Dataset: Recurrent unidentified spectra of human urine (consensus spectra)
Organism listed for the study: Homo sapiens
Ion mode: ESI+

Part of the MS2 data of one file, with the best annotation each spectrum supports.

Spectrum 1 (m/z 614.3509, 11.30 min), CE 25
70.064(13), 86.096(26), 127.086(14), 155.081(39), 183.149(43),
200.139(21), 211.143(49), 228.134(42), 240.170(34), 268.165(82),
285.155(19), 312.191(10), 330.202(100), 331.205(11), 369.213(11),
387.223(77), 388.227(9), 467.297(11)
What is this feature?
Likely formula C27H47N7O9 ([M+H]+, ion C27H48N7O9+).
Peak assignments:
  268.165 C13H22N3O3+
  240.170 C12H22N3O2+
  183.149 C10H19N2O+
  127.086 C6H11N2O+
  86.096 C5H12N+
  70.064 C4H8N+

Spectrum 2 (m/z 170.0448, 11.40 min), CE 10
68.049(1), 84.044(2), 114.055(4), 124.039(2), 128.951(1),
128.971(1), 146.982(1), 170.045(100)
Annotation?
Composition C7H8NO4+; not identified further.
Peak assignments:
  170.045 C7H8NO4+ precursor
  124.039 C6H6NO2+ loss of CH2O2
  114.055 C5H8NO2+ loss of C2O2
  84.044 C4H6NO+ loss of C3H2O3
  68.049 C4H6N+

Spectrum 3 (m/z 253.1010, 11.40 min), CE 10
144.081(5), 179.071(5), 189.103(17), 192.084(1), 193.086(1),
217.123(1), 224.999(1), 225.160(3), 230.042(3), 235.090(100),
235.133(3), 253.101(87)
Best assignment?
Tentative composition C12H17N2O2S+.
Peak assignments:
  253.101 C12H17N2O2S+ precursor
  235.090 C12H15N2OS+ loss of H2O
  189.103 C11H13N2O+ loss of CH4OS
  144.081 C10H10N+

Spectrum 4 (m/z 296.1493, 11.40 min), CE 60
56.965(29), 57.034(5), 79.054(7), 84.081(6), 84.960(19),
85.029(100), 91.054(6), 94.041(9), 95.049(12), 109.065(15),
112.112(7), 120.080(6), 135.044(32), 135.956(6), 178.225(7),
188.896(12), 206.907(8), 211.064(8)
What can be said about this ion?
Composition C15H22NO5+; not identified further. Class: Benzene and substituted derivatives.
Peak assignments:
  135.044 C8H7O2+
  120.080 C8H10N+
  112.112 C7H14N+
  109.065 C7H9O+
  95.049 C6H7O+
  91.054 C7H7+
  85.029 C4H5O2+
  84.081 C5H10N+
  79.054 C6H7+
  57.034 C3H5O+

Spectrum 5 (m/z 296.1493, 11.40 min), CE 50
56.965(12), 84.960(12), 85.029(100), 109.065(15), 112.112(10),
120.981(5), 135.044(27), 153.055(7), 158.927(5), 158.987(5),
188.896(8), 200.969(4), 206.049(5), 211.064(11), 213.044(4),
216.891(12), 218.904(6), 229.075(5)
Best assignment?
Composition C15H22NO5+; not identified further. Class: Benzene and substituted derivatives.
Peak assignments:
  153.055 C8H9O3+
  135.044 C8H7O2+
  112.112 C7H14N+
  109.065 C7H9O+
  85.029 C4H5O2+
Possible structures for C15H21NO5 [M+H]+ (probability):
  COc1ccc(C(=O)OC(CC(=O)[O-])C[N+](C)(C)C)cc1 (in silico) (8%)
  COc1cccc(C(=O)OC(CC(=O)[O-])C[N+](C)(C)C)c1 (in silico) (3%)
  something else (89%)

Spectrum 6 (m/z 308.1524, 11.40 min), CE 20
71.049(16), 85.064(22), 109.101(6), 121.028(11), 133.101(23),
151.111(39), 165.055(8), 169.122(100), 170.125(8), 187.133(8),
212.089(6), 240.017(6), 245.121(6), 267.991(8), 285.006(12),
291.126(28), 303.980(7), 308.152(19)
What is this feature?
Composition C13H26NO5S+; not identified further. Class: Carboxylic acids and derivatives.
Peak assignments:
  308.152 C13H26NO5S+ precursor
  291.126 C13H23O5S+ loss of NH3
  245.121 C12H21O3S+ loss of CH5NO2
  187.133 C10H19O3+
  169.122 C10H17O2+
  165.055 C9H9O3+
  151.111 C10H15O+
  133.101 C10H13+
  121.028 C7H5O2+
  109.101 C8H13+
  85.064 C5H9O+
  71.049 C4H7O+

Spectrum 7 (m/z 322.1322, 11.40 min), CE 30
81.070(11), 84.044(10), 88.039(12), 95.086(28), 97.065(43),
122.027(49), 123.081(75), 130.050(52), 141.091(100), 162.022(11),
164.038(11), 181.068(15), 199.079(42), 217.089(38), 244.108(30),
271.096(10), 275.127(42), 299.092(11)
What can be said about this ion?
Likely formula C13H23NO6S ([M+H]+, ion C13H24NO6S+). Class: Carboxylic acids and derivatives.
Peak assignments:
  217.089 C10H17O3S+
  199.079 C10H15O2S+
  181.068 C10H13OS+
  164.038 C5H10NO3S+
  162.022 C5H8NO3S+
  141.091 C8H13O2+
  130.050 C5H8NO3+
  123.081 C8H11O+
  122.027 C3H8NO2S+
  97.065 C6H9O+
  95.086 C7H11+
  88.039 C3H6NO2+
  84.044 C4H6NO+
  81.070 C6H9+

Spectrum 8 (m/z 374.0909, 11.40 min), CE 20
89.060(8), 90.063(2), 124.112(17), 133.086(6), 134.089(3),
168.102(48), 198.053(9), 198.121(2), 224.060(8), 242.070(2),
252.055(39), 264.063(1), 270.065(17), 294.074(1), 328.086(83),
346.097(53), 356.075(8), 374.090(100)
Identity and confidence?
Ion C15H20NO8S+; neutral C15H19NO8S, RDBE 7; structure open.
Peak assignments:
  374.090 C15H20NO8S+ precursor
  346.097 C14H20NO7S+ loss of CO
  328.086 C14H18NO6S+ loss of CH2O2
  270.065 C8H16NO7S+
  252.055 C8H14NO6S+
  224.060 C7H14NO5S+
  198.053 C9H10O5+•
  168.102 C9H14NO2+
  133.086 C6H13O3+
  124.112 C8H14N+
  89.060 C4H9O2+

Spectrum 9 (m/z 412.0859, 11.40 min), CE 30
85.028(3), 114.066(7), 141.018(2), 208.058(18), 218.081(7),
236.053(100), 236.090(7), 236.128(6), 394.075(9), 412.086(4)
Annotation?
Best formula C15H19NO11 as [M+Na]+; not identified further.
Peak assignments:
  412.086 C15H19NNaO11+ precursor
  394.075 C15H17NNaO10+ loss of H2O
  236.090 C10H15NNaO4+
  236.053 C9H11NNaO5+
  218.081 C12H12NO3+
  208.058 C8H11NNaO4+

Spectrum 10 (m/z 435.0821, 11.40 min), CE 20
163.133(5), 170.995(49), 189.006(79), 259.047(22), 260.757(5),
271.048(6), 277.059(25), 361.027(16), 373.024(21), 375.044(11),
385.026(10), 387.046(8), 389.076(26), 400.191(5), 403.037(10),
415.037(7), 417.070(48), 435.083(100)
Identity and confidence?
Formula only (level 4): ion C15H12FN8O7+; adduct uncertain.
Peak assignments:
  435.083 C15H12FN8O7+ precursor
  417.070 C15H10FN8O6+ loss of H2O
  389.076 C14H10FN8O5+ loss of CH2O2
  375.044 C12H7N8O7+ loss of C3H5F
  189.006 C4H2FN4O4+
  170.995 C4FN4O3+

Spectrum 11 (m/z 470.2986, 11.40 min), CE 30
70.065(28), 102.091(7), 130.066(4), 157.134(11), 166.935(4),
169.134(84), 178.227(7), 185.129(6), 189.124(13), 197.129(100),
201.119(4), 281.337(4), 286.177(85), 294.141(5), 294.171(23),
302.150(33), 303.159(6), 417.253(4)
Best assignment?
Likely formula C22H39N5O6 ([M+H]+, ion C22H40N5O6+). Class: Polypeptides.
Peak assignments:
  294.171 C16H24NO4+
  294.141 C9H20N5O6+
  286.177 C13H24N3O4+
  197.129 C10H17N2O2+
  189.124 C8H17N2O3+
  185.129 C9H17N2O2+
  169.134 C9H17N2O+
  157.134 C8H17N2O+
  130.066 C9H8N+
  102.091 C5H12NO+
  70.065 C4H8N+

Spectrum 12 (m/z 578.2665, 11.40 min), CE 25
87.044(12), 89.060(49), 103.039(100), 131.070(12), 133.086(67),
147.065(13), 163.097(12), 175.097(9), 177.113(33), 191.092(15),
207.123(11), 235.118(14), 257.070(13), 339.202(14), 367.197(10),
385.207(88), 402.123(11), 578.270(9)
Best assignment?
Likely formula C22H40O16 ([M+NH4]+, ion C22H44NO16+). Class: Organooxygen compounds.
Peak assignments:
  578.270 C22H44NO16+ precursor
  385.207 C16H33O10+
  367.197 C16H31O9+
  339.202 C15H31O8+
  235.118 C10H19O6+
  207.123 C9H19O5+
  191.092 C8H15O5+
  177.113 C8H17O4+
  175.097 C8H15O4+
  163.097 C7H15O4+
  147.065 C6H11O4+
  133.086 C6H13O3+
  131.070 C6H11O3+
  103.039 C4H7O3+
  89.060 C4H9O2+
  87.044 C4H7O2+
Possible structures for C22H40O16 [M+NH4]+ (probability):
  O=C(COCCOCCOCCOCCOCCOCCOCCO)OC1OC(C(=O)O)C(O)C(O)C1O (in silico) (14%)
  something else (86%)

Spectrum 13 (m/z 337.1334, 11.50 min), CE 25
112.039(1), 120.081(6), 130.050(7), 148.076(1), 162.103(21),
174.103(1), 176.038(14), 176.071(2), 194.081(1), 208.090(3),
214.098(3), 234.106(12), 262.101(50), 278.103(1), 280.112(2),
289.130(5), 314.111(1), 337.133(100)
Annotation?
Likely formula C15H20N4O3S ([M+H]+, ion C15H21N4O3S+).
Peak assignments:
  337.133 C15H21N4O3S+ precursor
  289.130 C14H17N4O3+ loss of CH4S
  262.101 C13H16N3OS+ loss of C2H5NO2
  234.106 C12H16N3S+
  214.098 C12H12N3O+
  208.090 C10H14N3S+
  176.038 C6H10NO3S+
  162.103 C9H12N3+
  130.050 C5H8NO3+
  120.081 C8H10N+

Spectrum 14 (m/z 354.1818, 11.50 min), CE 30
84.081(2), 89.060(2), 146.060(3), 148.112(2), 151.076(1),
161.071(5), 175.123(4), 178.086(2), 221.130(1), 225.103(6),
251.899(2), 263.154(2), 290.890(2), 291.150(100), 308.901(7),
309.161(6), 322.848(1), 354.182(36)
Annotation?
Tentative composition C20H24N3O3+.
Peak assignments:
  354.182 C20H24N3O3+ precursor
  309.161 C19H21N2O2+ loss of CH3NO
  291.150 C19H19N2O+ loss of CH5NO2
  225.103 C14H13N2O+
  161.071 C9H9N2O+

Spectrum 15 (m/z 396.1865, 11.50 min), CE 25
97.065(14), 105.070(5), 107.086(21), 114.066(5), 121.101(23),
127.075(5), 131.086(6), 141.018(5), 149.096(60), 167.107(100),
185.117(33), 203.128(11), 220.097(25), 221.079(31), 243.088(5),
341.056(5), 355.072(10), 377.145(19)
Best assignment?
Likely formula C16H26O10 ([M+NH4]+, ion C16H30NO10+).
Peak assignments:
  203.128 C10H19O4+
  185.117 C10H17O3+
  167.107 C10H15O2+
  149.096 C10H13O+
  141.018 C6H5O4+
  131.086 C10H11+
  127.075 C7H11O2+
  121.101 C9H13+
  107.086 C8H11+
  105.070 C8H9+
  97.065 C6H9O+

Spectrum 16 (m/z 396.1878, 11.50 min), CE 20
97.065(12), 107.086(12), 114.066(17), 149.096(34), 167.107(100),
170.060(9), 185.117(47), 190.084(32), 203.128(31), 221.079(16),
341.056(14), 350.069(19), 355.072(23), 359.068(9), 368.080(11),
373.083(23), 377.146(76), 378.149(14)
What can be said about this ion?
Likely formula C16H26O10 ([M+NH4]+, ion C16H30NO10+).
Peak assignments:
  203.128 C10H19O4+
  185.117 C10H17O3+
  170.060 C11H8NO+
  167.107 C10H15O2+
  149.096 C10H13O+
  107.086 C8H11+
  97.065 C6H9O+

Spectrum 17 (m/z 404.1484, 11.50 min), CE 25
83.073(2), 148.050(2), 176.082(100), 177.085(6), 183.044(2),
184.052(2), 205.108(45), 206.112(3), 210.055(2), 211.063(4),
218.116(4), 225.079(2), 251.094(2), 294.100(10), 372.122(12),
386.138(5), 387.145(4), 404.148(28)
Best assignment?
Likely formula C19H22ClN5O3 ([M+H]+, ion C19H23ClN5O3+).
Peak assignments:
  404.148 C19H23ClN5O3+ precursor
  386.138 C19H21ClN5O2+ loss of H2O
  372.122 C18H19ClN5O2+ loss of CH4O
  294.100 C14H17ClN3O2+
  218.116 C8H17ClN5+
  205.108 C10H13N4O+
  176.082 C9H10N3O+

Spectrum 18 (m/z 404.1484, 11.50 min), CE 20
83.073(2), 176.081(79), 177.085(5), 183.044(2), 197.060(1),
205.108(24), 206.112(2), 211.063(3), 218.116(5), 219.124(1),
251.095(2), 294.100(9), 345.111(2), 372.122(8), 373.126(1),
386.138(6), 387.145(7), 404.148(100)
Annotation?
Likely formula C19H22ClN5O3 ([M+H]+, ion C19H23ClN5O3+).
Peak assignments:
  404.148 C19H23ClN5O3+ precursor
  386.138 C19H21ClN5O2+ loss of H2O
  372.122 C18H19ClN5O2+ loss of CH4O
  294.100 C14H17ClN3O2+
  205.108 C10H13N4O+
  176.081 C9H10N3O+

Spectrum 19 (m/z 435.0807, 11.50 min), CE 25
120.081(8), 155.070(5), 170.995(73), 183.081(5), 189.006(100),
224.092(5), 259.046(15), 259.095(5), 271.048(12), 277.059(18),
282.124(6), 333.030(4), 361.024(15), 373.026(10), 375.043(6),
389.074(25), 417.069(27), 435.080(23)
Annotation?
The ion is best explained as C16H13F2N8O3S+.
Peak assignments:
  435.080 C16H13F2N8O3S+ precursor
  417.069 C16H11F2N8O2S+ loss of H2O
  389.074 C15H11F2N8OS+ loss of CH2O2
  375.043 C13H8FN8O3S+ loss of C3H5F
  373.026 C13H6FN8O3S+ loss of C3H7F
  259.046 C9H9F2N4OS+
  170.995 C4FN4O3+
  120.081 C8H10N+

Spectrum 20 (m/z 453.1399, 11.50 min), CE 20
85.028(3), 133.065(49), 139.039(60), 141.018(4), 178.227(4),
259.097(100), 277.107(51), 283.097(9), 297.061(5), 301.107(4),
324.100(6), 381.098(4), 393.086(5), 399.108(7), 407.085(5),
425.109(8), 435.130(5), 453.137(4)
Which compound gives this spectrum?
Likely formula C21H24O11 ([M+H]+, ion C21H25O11+).
Peak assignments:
  453.137 C21H25O11+ precursor
  435.130 C21H23O10+ loss of H2O
  425.109 C19H21O11+ loss of C2H4
  399.108 C21H19O8+ loss of 3 H2O
  381.098 C21H17O7+ loss of H8O4
  297.061 C13H13O8+
  283.097 C17H15O4+
  277.107 C15H17O5+
  259.097 C15H15O4+
  139.039 C7H7O3+
  133.065 C9H9O+

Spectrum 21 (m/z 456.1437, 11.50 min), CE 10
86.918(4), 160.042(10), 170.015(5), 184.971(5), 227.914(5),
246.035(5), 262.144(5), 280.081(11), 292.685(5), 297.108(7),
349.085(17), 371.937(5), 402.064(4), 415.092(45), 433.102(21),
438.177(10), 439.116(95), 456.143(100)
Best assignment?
Composition C19H26N3O8S+; not identified further.
Peak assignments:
  456.143 C19H26N3O8S+ precursor
  439.116 C19H23N2O8S+ loss of NH3
  349.085 C16H17N2O5S+
  280.081 C13H14NO6+
  262.144 C15H20NO3+
  246.035 C7H8N3O7+
  160.042 C6H10NO2S+

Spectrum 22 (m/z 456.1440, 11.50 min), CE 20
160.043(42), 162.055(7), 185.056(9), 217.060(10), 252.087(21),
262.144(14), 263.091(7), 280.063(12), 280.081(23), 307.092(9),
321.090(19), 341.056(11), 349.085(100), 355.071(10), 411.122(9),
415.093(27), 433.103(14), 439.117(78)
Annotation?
Composition C19H26N3O8S+; not identified further.
Peak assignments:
  439.117 C19H23N2O8S+ loss of NH3
  411.122 C18H23N2O7S+ loss of CH3NO
  349.085 C16H17N2O5S+
  341.056 C14H15NO7S+•
  321.090 C15H17N2O4S+
  307.092 C14H15N2O6+
  280.081 C13H14NO6+
  263.091 C14H15O5+
  262.144 C15H20NO3+
  252.087 C12H14NO5+
  217.060 C11H9N2O3+
  185.056 C7H9N2O4+
  162.055 C9H8NO2+
  160.043 C6H10NO2S+

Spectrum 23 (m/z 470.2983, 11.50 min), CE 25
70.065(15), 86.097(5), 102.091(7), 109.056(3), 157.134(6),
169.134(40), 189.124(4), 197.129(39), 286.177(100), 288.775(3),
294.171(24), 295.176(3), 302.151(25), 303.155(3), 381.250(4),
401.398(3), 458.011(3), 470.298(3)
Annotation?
Likely formula C22H39N5O6 ([M+H]+, ion C22H40N5O6+). Class: Polypeptides.
Peak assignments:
  470.298 C22H40N5O6+ precursor
  381.250 C19H33N4O4+ loss of C3H7NO2
  294.171 C16H24NO4+
  286.177 C13H24N3O4+
  197.129 C10H17N2O2+
  169.134 C9H17N2O+
  157.134 C8H17N2O+
  102.091 C5H12NO+
  86.097 C5H12N+
  70.065 C4H8N+

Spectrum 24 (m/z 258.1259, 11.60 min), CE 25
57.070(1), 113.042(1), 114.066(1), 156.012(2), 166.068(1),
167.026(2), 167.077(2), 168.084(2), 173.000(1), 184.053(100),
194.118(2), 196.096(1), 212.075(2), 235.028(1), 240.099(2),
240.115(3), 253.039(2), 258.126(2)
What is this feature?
Likely formula C13H20ClNO2 ([M+H]+, ion C13H21ClNO2+).
Peak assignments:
  258.126 C13H21ClNO2+ precursor
  184.053 C9H11ClNO+ loss of C4H10O
Possible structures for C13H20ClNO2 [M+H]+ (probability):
  CC(NC(C)(C)C)C(O)c1ccc(O)c(Cl)c1 (45%)
  something else (55%)

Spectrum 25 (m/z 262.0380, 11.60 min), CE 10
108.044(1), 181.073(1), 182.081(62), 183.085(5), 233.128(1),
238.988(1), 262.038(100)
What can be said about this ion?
Likely formula C9H11NO6S ([M+H]+, ion C9H12NO6S+). Class: Organic sulfuric acids and derivatives.
Peak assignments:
  262.038 C9H12NO6S+ precursor
  182.081 C9H12NO3+ loss of SO3
Possible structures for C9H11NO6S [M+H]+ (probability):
  (4-acetamido-2-methoxyphenyl) hydrogen sulfate, COc1cc(NC(C)=O)ccc1OS(=O)(=O)O (44%)
  COc1ccc(NC(C)=O)cc1OS(=O)(=O)O (in silico) (8%)
  something else (48%)

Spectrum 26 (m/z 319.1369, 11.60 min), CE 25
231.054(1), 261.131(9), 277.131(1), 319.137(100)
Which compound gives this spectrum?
Composition C12H24NaO8+; not identified further.
Peak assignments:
  319.137 C12H24NaO8+ precursor
  261.131 C10H22NaO6+ loss of C2H2O2

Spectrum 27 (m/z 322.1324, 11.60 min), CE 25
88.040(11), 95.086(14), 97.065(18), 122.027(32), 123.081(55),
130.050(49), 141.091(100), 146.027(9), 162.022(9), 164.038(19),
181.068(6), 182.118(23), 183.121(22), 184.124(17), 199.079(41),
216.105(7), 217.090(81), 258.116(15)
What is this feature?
Likely formula C13H23NO6S ([M+H]+, ion C13H24NO6S+). Class: Carboxylic acids and derivatives.
Peak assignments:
  258.116 C12H20NO3S+ loss of CH2O2 + H2O
  217.090 C10H17O3S+
  216.105 C10H18NO2S+
  199.079 C10H15O2S+
  183.121 C11H19S+
  182.118 C10H16NO2+
  181.068 C10H13OS+
  164.038 C5H10NO3S+
  162.022 C5H8NO3S+
  146.027 C5H8NO2S+
  141.091 C8H13O2+
  130.050 C5H8NO3+
  123.081 C8H11O+
  122.027 C3H8NO2S+
  97.065 C6H9O+
  95.086 C7H11+
  88.040 C3H6NO2+

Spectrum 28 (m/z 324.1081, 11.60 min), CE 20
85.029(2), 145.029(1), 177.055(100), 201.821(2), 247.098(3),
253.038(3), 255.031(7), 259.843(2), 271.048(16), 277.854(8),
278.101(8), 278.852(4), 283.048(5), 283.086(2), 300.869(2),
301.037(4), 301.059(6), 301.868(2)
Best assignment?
Composition C15H18NO7+; not identified further.
Peak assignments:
  177.055 C10H9O3+

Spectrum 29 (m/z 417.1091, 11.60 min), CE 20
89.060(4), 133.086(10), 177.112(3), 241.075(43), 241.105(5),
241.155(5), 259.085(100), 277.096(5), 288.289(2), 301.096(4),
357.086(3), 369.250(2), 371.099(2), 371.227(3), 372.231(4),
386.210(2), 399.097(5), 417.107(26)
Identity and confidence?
The ion is best explained as C18H20F3N2O4S+.
